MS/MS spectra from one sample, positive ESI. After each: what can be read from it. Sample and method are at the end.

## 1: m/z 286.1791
**>70%** 286.1795 [C18H24NO2+ precursor]
**30-70%** 186.0547 [C11H8NO2+], 175.0629
**10-30%** 188.0697 [C11H10NO2+ loss of C7H14]
**<10%** 176.0663, 202.0866 [C12H12NO2+ loss of C6H12], 189.0749, 146.0592 [C9H8NO+], 174.0537 [C10H8NO2+], 200.0710 [C12H10NO2+ loss of C6H14], 187.0602, 201.0755
Interpretation: Likely formula C18H23NO2 ([M+H]+, ion C18H24NO2+). Estimated probability 0.95. Observed at 5.1 min.
Candidates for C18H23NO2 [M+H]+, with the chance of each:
  1-hydroxy-2-(non-1-en-1-yl)quinolin-4-one, CCCCCCCC=Cc1cc(=O)c2ccccc2n1O 31%
  CCCCCCCC=Cc1[nH]c2ccccc2c(=O)c1O (in silico) 12%
  something else 57%

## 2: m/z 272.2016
**>70%** 272.2021 [C18H26NO+ precursor]
**30-70%** 159.0671
**10-30%** 270.1862, 172.0770 [C11H10NO+]
**<10%** 175.0637, 184.0753, 160.0710, 185.0818, 173.0795, 186.0853, 130.0633 [C9H8N+], 188.0675, 168.0826, 147.0661
Interpretation: Likely formula C18H25NO ([M+H]+, ion C18H26NO+). Class: Quinolines and derivatives. Estimated probability 0.97. Observed at 4.5 min.
Candidates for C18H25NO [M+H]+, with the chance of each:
  2-Nonylquinolin-4(1h)-One, CCCCCCCCCc1cc(=O)c2ccccc2[nH]1 30%
  3-methyl-2-octyl-1H-quinolin-4-one, CCCCCCCCc1[nH]c2ccccc2c(=O)c1C 15%
  something else 55%

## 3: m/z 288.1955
**>70%** 288.1978 [C18H26NO2+ precursor]
**30-70%** 175.0628
**10-30%** 286.1817, 186.0552, 188.0699 [C11H10NO2+]
**<10%** 147.0663, 176.0679, 146.0612 [C9H8NO+], 187.0574, 189.0754, 202.0856 [C12H12NO2+ loss of C6H14], 174.0544 [C10H8NO2+], 200.0710
Interpretation: The ion is C18H26NO2+. Class: Quinolines and derivatives. Estimated probability 1.00. Observed at 4.8 min.

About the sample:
Species: Pseudomonas aeruginosa
Mass spectrometer: microTOF LC
Preparation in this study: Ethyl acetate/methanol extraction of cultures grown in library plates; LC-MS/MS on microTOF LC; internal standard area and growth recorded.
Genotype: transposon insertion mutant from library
Strain: PA14
Extract: ethyl acetate/methanol
Data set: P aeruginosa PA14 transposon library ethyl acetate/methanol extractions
Keywords: proteomics
Accession: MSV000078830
